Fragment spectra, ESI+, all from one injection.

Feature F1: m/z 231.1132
large [>50%]: 158.0966 [C11H12N+ (C2H3NO2 lost)] | medium [15-50%]: 130.0655 [C9H8N+ indolylmethyl (quinolinium)], 168.0810 [C12H10N+ (CH5NO2 lost)], 188.0711 [C11H10NO2+ (C2H5N lost)], 214.0867 [C13H12NO2+ (NH3 lost)], 231.1130 [C13H15N2O2+ (precursor)] | small [<15%]: 74.0240 [C2H4NO2+], 144.0811 [C10H10N+ (C3H5NO2 lost)], 146.0604 [C9H8NO+ (C4H7NO lost)], 154.0654 [C11H8N+ (C2H7NO2 lost)], 159.0999, 189.0744, 215.0900
Interpretation: Putatively Tetrahydroharman-3-carboxylic acid (C13H14N2O2, [M+H]+): CC1NC(C(=O)O)Cc2c1[nH]c1ccccc21 No standard was run, so an isomer is possible. Observed at 132 s.

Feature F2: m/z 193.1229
large [>50%]: 59.0497 [C3H7O+] | medium [15-50%]: 135.0444 [C8H7O2+ (C4H10 lost)], 135.0808 [C9H11O+ (C3H6O lost)] | small [<15%]: 57.0341 [C3H5O+], 58.0657, 60.0530, 89.0598, 93.0700 [C7H9+], 105.0701 [C8H9+ (C4H8O2 lost)], 107.0856 [C8H11+ (C4H6O2 lost)], 107.9600, 109.9589, 133.1015 [C10H13+ (C2H4O2 lost)], 148.0760, 151.9499, 170.9734, 175.1122 [C12H15O+ (H2O lost)]
Interpretation: The ion is C12H17O2+. Confidence 1.00. Observed at 135 s.
Structure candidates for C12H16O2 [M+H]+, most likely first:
4-Methyl-2-(1-phenylethyl)-1,3-dioxolane, CC1COC(C(C)c2ccccc2)O1 (0.19)
none of these (0.81)

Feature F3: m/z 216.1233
large [>50%]: 181.0863 [C10H13O3+ (H2O + NH3 lost)] | medium [15-50%]: 111.0807 [C7H11O+], 139.0757 [C8H11O2+ (C2H7NO2 lost)], 163.0755 [C10H11O2+ (2 H2O + NH3 lost)], 199.0970 [C10H15O4+ (NH3 lost)] | small [<15%]: 93.0701, 95.0493 [C6H7O+], 97.0650 [C6H9O+], 99.0442 [C5H7O2+], 135.0808 [C9H11O+ (CH7NO3 lost)], 153.0912 [C9H13O2+ (CH5NO2 lost)], 182.0897, 198.1493
Interpretation: C10H18NO4+; most likely C10H14O4 as [M+NH4]+. No structure assigned. Confidence 0.98. Observed at 136 s.
Structure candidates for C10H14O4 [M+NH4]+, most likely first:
1-(2-methyl-5-oxooxolan-2-yl)pentane-1,4-dione, CC(=O)CCC(=O)C1(C)CCC(=O)O1 (0.15)
5-methyl-5-[(5-oxooxolan-2-yl)methyl]oxolan-2-one, CC1(CC2CCC(=O)O2)CCC(=O)O1 (0.03)
none of these (0.82)

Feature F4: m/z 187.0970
large [>50%]: 123.0807 [C8H11O+ (CH2O2 + H2O lost)] | medium [15-50%]: 81.0701 [C6H9+], 95.0856 [C7H11+ (C2H4O4 lost)], 138.0917, 151.0756 [C9H11O2+ (2 H2O lost)], 169.0861 [C9H13O3+ (H2O lost)] | small [<15%]: 79.0545 [C6H7+], 97.0649, 105.0701 [C8H9+ (CH6O4 lost)], 110.0966, 124.0841, 141.0913 [C8H13O2+ (CH2O2 lost)], 152.0789, 156.1021, 170.1177, 187.0968 [C9H15O4+ (precursor)]
Interpretation: The ion is C9H15O4+. Confidence 1.00. Observed at 137 s.

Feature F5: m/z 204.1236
large [>50%]: 123.0807 [C8H11O+ (CH7NO3 lost)], 151.0756 [C9H11O2+ (2 H2O + NH3 lost)], 169.0861 [C9H13O3+ (H2O + NH3 lost)], 187.0969 [C9H15O4+ (NH3 lost)] | medium [15-50%]: 95.0856 [C7H11+], 109.0651 [C7H9O+ (C2H9NO3 lost)], 141.0914 [C8H13O2+ (CH5NO2 lost)] | small [<15%]: 79.0544 [C6H7+], 81.0701 [C6H9+], 97.0649, 105.0701 [C8H9+ (CH9NO4 lost)], 124.0840, 127.0757, 133.0653, 152.0790, 170.0896, 188.1002
Interpretation: The ion is C9H18NO4+. Confidence 1.00. Observed at 138 s.

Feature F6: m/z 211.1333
large [>50%]: 99.0442 [C5H7O2+] | medium [15-50%]: 95.0493 [C6H7O+], 109.0650 [C7H9O+], 153.0912 [C9H13O2+ (C3H6O lost)], 169.1226 [C10H17O2+ (C2H2O lost)] | small [<15%]: 71.0495 [C4H7O+], 93.0700 [C7H9+], 95.0857, 96.0526, 100.0475, 107.0857, 133.1015 [C10H13+ (C2H6O3 lost)], 135.0808 [C9H11O+ (C3H8O2 lost)], 151.1120 [C10H15O+ (C2H4O2 lost)], 170.1258, 211.1332 [C12H19O3+ (precursor)]
Interpretation: The ion is C12H19O3+. Confidence 1.00. Observed at 139 s.

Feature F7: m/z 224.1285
large [>50%]: 122.0603 [C7H8NO+], 164.0707 [C9H10NO2+ (C3H8O lost)], 182.0816 [C9H12NO3+ (C3H6 lost)], 224.1283 [C12H18NO3+ (precursor)] | medium [15-50%]: 93.0700 [C7H9+], 113.9639, 121.0650 [C8H9O+], 141.9589, 165.0548 [C9H9O3+ (C3H9N lost)], 207.1495 | small [<15%]: 95.0856 [C7H11+], 123.0806 [C8H11O+], 149.0964 [C10H13O+ (C2H5NO2 lost)], 159.9692, 161.0962 [C11H13O+ (CH5NO2 lost)], 165.0741, 183.0850, 207.1383
Interpretation: The ion is C12H18NO3+. Confidence 0.99. Observed at 141 s.

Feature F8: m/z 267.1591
large [>50%]: 99.0441 [C5H7O2+], 109.0650 [C7H9O+], 123.0806 [C8H11O+], 166.0867, 173.0963 [C12H13O+ (C3H10O3 lost)], 191.1071 [C12H15O2+ (C3H8O2 lost)], 209.1176 [C12H17O3+ (C3H6O lost)], 231.1381 [C15H19O2+ (2 H2O lost)], 249.1487 [C15H21O3+ (H2O lost)], 267.1584 [C15H23O4+ (precursor)] | medium [15-50%]: 95.0493 [C6H7O+], 101.0598 [C5H9O2+], 121.0651 [C8H9O+], 149.0965 [C10H13O+], 189.1279 [C13H17O+ (C2H6O3 lost)], 205.0976, 251.1032, 251.1278 [C14H19O4+ (CH4 lost)]
Interpretation: The ion is C15H23O4+. Confidence 0.99. Observed at 143 s.

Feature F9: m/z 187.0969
large [>50%]: 123.0806 [C8H11O+ (CH2O2 + H2O lost)] | medium [15-50%]: 81.0701 [C6H9+], 95.0856 [C7H11+ (C2H4O4 lost)], 141.0913 [C8H13O2+ (CH2O2 lost)], 151.0755 [C9H11O2+ (2 H2O lost)] | small [<15%]: 79.0544 [C6H7+], 105.0700 [C8H9+ (CH6O4 lost)], 124.0840, 169.0861 [C9H13O3+ (H2O lost)], 187.0968 [C9H15O4+ (precursor)]
Interpretation: The ion is C9H15O4+. Confidence 1.00. Observed at 148 s.

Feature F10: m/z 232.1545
large [>50%]: 179.1070 [C11H15O2+ (2 H2O + NH3 lost)], 197.1177 [C11H17O3+ (H2O + NH3 lost)] | medium [15-50%]: 107.0857 [C8H11+], 111.0806 [C7H11O+], 119.0858 [C9H11+], 133.1014 [C10H13+ (CH9NO4 lost)], 137.0965 [C9H13O+ (C2H9NO3 lost)], 151.1120 [C10H15O+ (CH7NO3 lost)], 153.0911 [C9H13O2+ (C2H9NO2 lost)], 158.0966, 215.1278 [C11H19O4+ (NH3 lost)] | small [<15%]: 93.0700 [C7H9+], 97.0649 [C6H9O+], 101.0598 [C5H9O2+], 109.1014 [C8H13+], 161.0961 [C11H13O+ (H9NO3 lost)], 188.0711, 198.1211
Interpretation: The ion is C11H22NO4+. Confidence 1.00. Observed at 148 s.

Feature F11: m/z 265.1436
large [>50%]: 193.0864 [C11H13O3+ (C4H8O lost)], 265.1436 [C15H21O4+ (precursor)] | medium [15-50%]: 105.0700 [C8H9+], 111.0442 [C6H7O2+], 119.0858 [C9H11+], 145.1015 [C11H13+], 147.0807 [C10H11O+], 159.0806 [C11H11O+], 159.1169 [C12H15+], 175.0756 [C11H11O2+ (C4H10O2 lost)], 187.1122 [C13H15O+ (C2H6O3 lost)] | small [<15%]: 95.0492 [C6H7O+], 131.0858 [C10H11+], 133.0651 [C9H9O+], 189.0914 [C12H13O2+ (C3H8O2 lost)], 211.1122 [C15H15O+ (3 H2O lost)], 229.1223 [C15H17O2+ (2 H2O lost)], 247.1330 [C15H19O3+ (H2O lost)]
Interpretation: The ion is C15H21O4+. Confidence 1.00. Observed at 149 s.

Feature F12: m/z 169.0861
large [>50%]: 81.0701 [C6H9+ (C3H4O3 lost)], 95.0856 [C7H11+ (C2H2O3 lost)], 123.0807 [C8H11O+ (CH2O2 lost)] | medium [15-50%]: 79.0545 [C6H7+ (C3H6O3 lost)], 105.0701 [C8H9+ (CH2O2 + H2O lost)], 109.0650 [C7H9O+ (C2H4O2 lost)], 151.0755 [C9H11O2+ (H2O lost)] | small [<15%]: 67.0546 [C5H7+], 93.0701 [C7H9+ (C2H4O3 lost)], 96.0890, 97.0649 [C6H9O+ (C3H4O2 lost)], 107.0857 [C8H11+ (CH2O3 lost)], 111.0443 [C6H7O2+ (C3H6O lost)], 111.0807 [C7H11O+ (C2H2O2 lost)], 123.1171, 124.0841, 125.0964, 169.0862 [C9H13O3+ (precursor)]
Interpretation: Level 3: related to the [M+H]+ ion of Terrein, CCCC1CC(=O)C(=O)C1=O, with +CH2 (+14.0157 Da). Formula C9H12O3, [M+H]+. Most simply one more CH2 (methylated form or homolog), position undetermined. Treat the relationship as a lead only. Observed at 149 s.

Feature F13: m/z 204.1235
large [>50%]: 123.0807 [C8H11O+ (CH7NO3 lost)], 187.0969 [C9H15O4+ (NH3 lost)] | medium [15-50%]: 81.0701 [C6H9+], 95.0856 [C7H11+], 141.0914 [C8H13O2+ (CH5NO2 lost)], 151.0756 [C9H11O2+ (2 H2O + NH3 lost)], 169.0861 [C9H13O3+ (H2O + NH3 lost)] | small [<15%]: 79.0545 [C6H7+], 105.0701 [C8H9+ (CH9NO4 lost)], 109.0650, 124.0841, 142.0947, 152.0789, 170.0895, 188.1002
Interpretation: The ion is C9H18NO4+. Confidence 1.00. Observed at 149 s.

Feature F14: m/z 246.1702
large [>50%]: 83.0857 [C6H11+], 86.0602, 153.0912 [C9H13O2+ (C3H11NO2 lost)], 211.1332 [C12H19O3+ (H2O + NH3 lost)] | medium [15-50%]: 99.0442 [C5H7O2+], 104.0708, 123.0807 [C8H11O+], 133.1014 [C10H13+], 135.0806 [C9H11O+], 175.1121 [C12H15O+ (H9NO3 lost)], 193.1228 [C12H17O2+ (2 H2O + NH3 lost)], 212.1363 | small [<15%]: 55.0548 [C4H7+], 86.0966, 109.0651 [C7H9O+], 148.1125, 169.0860 [C9H13O3+ (C3H11NO lost)], 224.9276
Interpretation: The ion is C12H24NO4+. Confidence 1.00. Observed at 151 s.

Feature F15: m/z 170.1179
large [>50%]: 83.0857 [C6H11+ (C3H5NO2 lost)], 97.1013 [C7H13+ (C2H3NO2 lost)], 107.0857 [C8H11+ (CH5NO2 lost)], 125.0964 [C8H13O+ (CH3NO lost)], 170.1177 [C9H16NO2+ (precursor)] | medium [15-50%]: 55.0547 [C4H7+], 67.0546 [C5H7+], 79.0544 [C6H7+ (C3H9NO2 lost)], 81.0701 [C6H9+ (C3H7NO2 lost)], 93.0699 [C7H9+ (C2H7NO2 lost)], 111.0806 [C7H11O+ (C2H5NO lost)], 124.1124 [C8H14N+ (CH2O2 lost)], 135.0807 [C9H11O+ (H2O + NH3 lost)], 142.1229 [C8H16NO+ (CO lost)], 153.0912 [C9H13O2+ (NH3 lost)] | small [<15%]: 86.0602 [C4H8NO+ (C5H8O lost)], 109.1013 [C8H13+ (CH3NO2 lost)], 152.1072 [C9H14NO+ (H2O lost)]
Interpretation: The ion is C9H16NO2+. Confidence 1.00. Observed at 152 s.

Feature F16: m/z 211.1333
large [>50%]: 133.1014 [C10H13+ (C2H6O3 lost)], 147.1171 [C11H15+ (CH2O2 + H2O lost)], 153.0912 [C9H13O2+ (C3H6O lost)], 193.1228 [C12H17O2+ (H2O lost)] | medium [15-50%]: 93.0699 [C7H9+], 99.0441 [C5H7O2+], 107.0856 [C8H11+], 109.0649 [C7H9O+], 119.0858 [C9H11+ (C3H8O3 lost)], 135.0807 [C9H11O+ (C3H8O2 lost)], 165.1274 [C11H17O+ (CH2O2 lost)], 168.1022, 175.1119 [C12H15O+ (2 H2O lost)] | small [<15%]: 105.0700 [C8H9+], 122.0967, 148.1203, 149.0598 [C9H9O2+ (C3H10O lost)], 151.1120 [C10H15O+ (C2H4O2 lost)]
Interpretation: The ion is C12H19O3+. Confidence 1.00. Observed at 154 s.

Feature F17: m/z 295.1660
large [>50%]: 96.0445 [C5H6NO+], 295.1661 [C15H23N2O4+ (precursor)] | medium [15-50%]: 72.0811 [C4H10N+], 116.0708 [C5H10NO2+], 231.0542 | small [<15%]: 98.0602 [C5H8NO+], 99.0441 [C5H7O2+], 118.0864 [C5H12NO2+], 138.0554 [C7H8NO2+], 152.0344 [C7H6NO3+], 154.0865 [C8H12NO2+], 154.1230 [C9H16NO+], 180.0294 [C8H6NO4+], 209.1178 [C12H17O3+ (C3H6N2O lost)], 213.0439, 249.0644, 259.1306, 277.1412
Interpretation: The ion is C15H23N2O4+. Confidence 0.97. Observed at 160 s.

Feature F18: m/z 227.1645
large [>50%]: 123.0807 [C8H11O+], 151.1120 [C10H15O+ (C3H8O2 lost)], 209.1540 [C13H21O2+ (H2O lost)] | medium [15-50%]: 71.0495 [C4H7O+], 93.0700 [C7H9+], 99.0442 [C5H7O2+], 99.0806 [C6H11O+], 107.0857 [C8H11+], 109.1014 [C8H13+], 121.1014 [C9H13+], 127.1120 [C8H15O+], 131.0859 [C10H11+ (C3H12O3 lost)], 133.1015 [C10H13+ (C3H10O3 lost)], 149.0963 [C10H13O+ (C3H10O2 lost)], 167.1069 [C10H15O2+ (C3H8O lost)], 173.1328 [C13H17+ (3 H2O lost)], 182.1180, 191.1434 [C13H19O+ (2 H2O lost)]
Interpretation: C13H23O3+; most likely C13H22O3 as [M+H]+. No structure assigned. Confidence 0.97. Observed at 163 s.

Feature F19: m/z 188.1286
large [>50%]: 86.0966 [C5H12N+] | medium [15-50%]: 132.1022 [C6H14NO2+ (C3H4O lost)], 142.1230 [C8H16NO+ (CH2O2 lost)] | small [<15%]: 57.0340 [C3H5O+], 69.0702 [C5H9+], 71.0495 [C4H7O+], 81.0701 [C6H9+], 83.0857, 87.0999, 93.0701, 95.0857 [C7H11+ (C2H7NO3 lost)], 107.0857 [C8H11+ (CH7NO3 lost)], 111.0807 [C7H11O+ (C2H7NO2 lost)], 123.0806 [C8H11O+ (CH7NO2 lost)], 125.0964 [C8H13O+ (CH5NO2 lost)], 148.0761, 153.0913 [C9H13O2+ (H2O + NH3 lost)], 171.1019
Interpretation: C9H18NO3+; most likely C9H17NO3 as [M+H]+. No structure assigned. Class: Carboxylic acids and derivatives. Confidence 0.91. Observed at 164 s.
Structure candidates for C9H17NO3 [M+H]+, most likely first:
4-methyl-2-(propanoylamino)pentanoic acid, CCC(=O)NC(CC(C)C)C(=O)O (0.20)
none of these (0.80)

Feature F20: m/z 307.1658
large [>50%]: 126.0917 [C7H12NO+], 164.0708 [C9H10NO2+] | medium [15-50%]: 83.0857 [C6H11+], 136.0762 [C8H10NO+], 138.0917 [C8H12NO+], 166.0863 [C9H12NO2+], 182.0816 [C9H12NO3+], 208.1701 [C13H22NO+ (C3HNO3 lost)], 291.1707 | small [<15%]: 55.0548 [C4H7+], 59.0496 [C3H7O+], 99.0442 [C5H7O2+], 101.0600 [C5H9O2+], 107.0857 [C8H11+], 109.0650 [C7H9O+], 132.1023 [C6H14NO2+], 152.0708 [C8H10NO2+], 165.0740
Interpretation: Tentative composition C16H23N2O4+. Confidence 0.51. Observed at 175 s.

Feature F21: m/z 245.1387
large [>50%]: 97.1013 [C7H13+], 125.0964 [C8H13O+], 189.1126 [C9H17O4+ (C3H4O lost)], 245.1386 [C12H21O5+ (precursor)] | medium [15-50%]: 55.0548 [C4H7+], 67.0546 [C5H7+], 83.0857 [C6H11+], 107.0857 [C8H11+], 171.1018 [C9H15O3+ (C3H6O2 lost)], 193.1230, 227.1280 [C12H19O4+ (H2O lost)] | small [<15%]: 57.0340 [C3H5O+], 79.0545 [C6H7+], 81.0701 [C6H9+], 86.0966, 109.0650 [C7H9O+], 135.0808 [C9H11O+], 169.0862 [C9H13O3+ (C3H8O2 lost)]
Interpretation: Level 4: C12H21O5+. Observed at 177 s.

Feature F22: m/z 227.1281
large [>50%]: 109.1014 [C8H13+], 123.0807 [C8H11O+], 125.0964 [C8H13O+], 151.1120 [C10H15O+ (C2H4O3 lost)], 227.1281 [C12H19O4+ (precursor)] | medium [15-50%]: 71.0495 [C4H7O+], 81.0701 [C6H9+], 97.1013 [C7H13+], 99.0442 [C5H7O2+], 107.0857 [C8H11+], 109.0651 [C7H9O+], 121.1014 [C9H13+], 127.1121 [C8H15O+], 133.1015 [C10H13+ (C2H6O4 lost)], 147.1172 [C11H15+ (CH4O4 lost)], 154.0866, 168.1022, 209.1540
Interpretation: The ion is C12H19O4+. Confidence 1.00. Observed at 177 s.

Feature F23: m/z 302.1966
large [>50%]: 209.1176 [C12H17O3+ (C3H11NO2 lost)], 249.1488 [C15H21O3+ (2 H2O + NH3 lost)], 267.1593 [C15H23O4+ (H2O + NH3 lost)] | medium [15-50%]: 167.1070 [C10H15O2+], 268.1628 | small [<15%]: 97.0649 [C6H9O+], 99.0442 [C5H7O2+], 121.1015 [C9H13+], 123.0807 [C8H11O+], 127.0757 [C7H11O2+], 149.0963 [C10H13O+], 163.1119 [C11H15O+], 189.1278 [C13H17O+], 191.1071 [C12H15O2+], 210.1211, 231.1382 [C15H19O2+ (H9NO3 lost)], 249.1848, 267.1958
Interpretation: C15H28NO5+; most likely C15H24O5 as [M+NH4]+. No structure assigned. Confidence 0.98. Observed at 182 s.

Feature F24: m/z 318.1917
large [>50%]: 99.0442 [C5H7O2+] | medium [15-50%]: 71.0495 [C4H7O+], 132.0295, 133.0651 [C9H9O+], 165.0912 [C10H13O2+], 183.1021 [C10H15O3+], 283.1541 [C15H23O5+ (H2O + NH3 lost)] | small [<15%]: 95.0856 [C7H11+], 97.0649 [C6H9O+], 101.0597 [C5H9O2+], 107.0494 [C7H7O+], 111.0807 [C7H11O+], 123.0807 [C8H11O+], 125.0598 [C7H9O2+], 127.1121 [C8H15O+], 137.0965 [C9H13O+], 206.0480, 297.0668
Interpretation: C15H28NO6+; most likely C15H24O6 as [M+NH4]+. No structure assigned. Confidence 0.91. Observed at 183 s.

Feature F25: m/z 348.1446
large [>50%]: 295.0967 [C18H15O4+ (2 H2O + NH3 lost)] | medium [15-50%]: 267.1017 [C17H15O3+ (CH7NO3 lost)], 296.1001 | small [<15%]: 221.0964 [C16H13O+], 225.0912 [C15H13O2+], 249.0912 [C17H13O2+ (CH9NO4 lost)], 253.0863 [C16H13O3+ (C2H9NO3 lost)], 268.1050, 277.0860, 285.1122, 313.1071 [C18H17O5+ (H2O + NH3 lost)]
Interpretation: C18H22NO6+; most likely C18H18O6 as [M+NH4]+. No structure assigned. Confidence 0.97. Observed at 191 s.
Structure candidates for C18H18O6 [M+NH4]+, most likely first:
O=C(O)CCc1ccc(O)c(-c2cc(CCC(=O)O)ccc2O)c1 (0.21)
2,2-bis(3-hydroxyphenyl)hexanedioic acid, O=C(O)CCCC(C(=O)O)(c1cccc(O)c1)c1cccc(O)c1 (0.05)
none of these (0.74)

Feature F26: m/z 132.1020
large [>50%]: 86.0966 [C5H12N+ (CH2O2 lost)] | medium [15-50%]: 62.9295, 121.9664 | small [<15%]: 64.9276, 69.0702 [C5H9+ (CH5NO2 lost)], 87.0999, 103.9558, 105.0701, 123.9645, 132.1022 [C6H14NO2+ (precursor)]
Interpretation: C6H14NO2+; most likely C6H13NO2 as [M+H]+. No structure assigned. Class: Carboxylic acids and derivatives. Confidence 1.00. Observed at 207 s.
Structure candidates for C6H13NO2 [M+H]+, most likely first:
Leucine, CC(C)CC(N)C(=O)O (0.34)
Isoleucine, CCC(C)C(N)C(=O)O (0.13)
none of these (0.53)

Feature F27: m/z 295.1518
large [>50%]: 295.1518 [C14H24NaO5+ (precursor)] | small [<15%]: 81.0701 [C6H9+], 85.0649 [C5H9O+], 93.0700 [C7H9+], 95.0492 [C6H7O+], 95.0856 [C7H11+], 107.0858 [C8H11+], 109.0651 [C7H9O+], 111.0806 [C7H11O+], 125.0966 [C8H13O+], 149.0602 [C9H9O2+], 161.0960 [C11H13O+], 171.1382 [C10H19O2+], 209.1174 [C12H17O3+ (C2H7NaO2 lost)], 219.1381 [C14H19O2+ (H5NaO3 lost)], 261.1128, 277.1800, 279.1238
Interpretation: C14H24NaO5+; most likely C14H24O5 as [M+Na]+. No structure assigned. This ion alone may not settle the call. Confidence 0.92. Observed at 211 s.

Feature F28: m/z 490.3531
large [>50%]: 135.0807 [C9H11O+], 273.2214 [C19H29O+], 412.3213 [C27H42NO2+ (C2H6O3 lost)] | medium [15-50%]: 123.0807 [C8H11O+], 147.0807 [C10H11O+], 149.0963 [C10H13O+], 161.1325 [C12H17+], 255.2109 [C19H27+], 274.2249, 395.2948 [C27H39O2+ (C2H9NO3 lost)], 413.3242, 443.3156 [C28H43O4+ (CH5NO lost)] | small [<15%]: 81.0701 [C6H9+], 95.0856 [C7H11+], 107.0858 [C8H11+], 121.1014 [C9H13+], 147.1171 [C11H15+], 383.2948 [C26H39O2+]
Interpretation: The ion is C29H48NO5+. Confidence 0.97. Observed at 219 s.

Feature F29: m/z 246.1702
large [>50%]: 124.0873, 229.1437 [C12H21O4+ (NH3 lost)] | medium [15-50%]: 81.0701 [C6H9+], 95.0857 [C7H11+], 101.0599 [C5H9O2+], 109.1014 [C8H13+], 123.0809 [C8H11O+], 123.1171 [C9H15+], 147.1172 [C11H15+ (CH9NO4 lost)], 165.1276 [C11H17O+ (CH7NO3 lost)], 169.0861 [C9H13O3+ (C3H11NO lost)], 193.1229 [C12H17O2+ (2 H2O + NH3 lost)], 211.1333 [C12H19O3+ (H2O + NH3 lost)] | small [<15%]: 71.0495 [C4H7O+], 99.0443 [C5H7O2+], 107.0857 [C8H11+], 224.9275, 230.1470
Interpretation: C12H24NO4+; most likely C12H20O4 as [M+NH4]+. No structure assigned. Confidence 0.98. Observed at 222 s.

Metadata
Species: Homo sapiens
MS platform: Q Exactive
Study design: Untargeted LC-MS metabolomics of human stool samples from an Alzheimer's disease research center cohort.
Material: stool
Study: U19 Stanford ADRC Samples
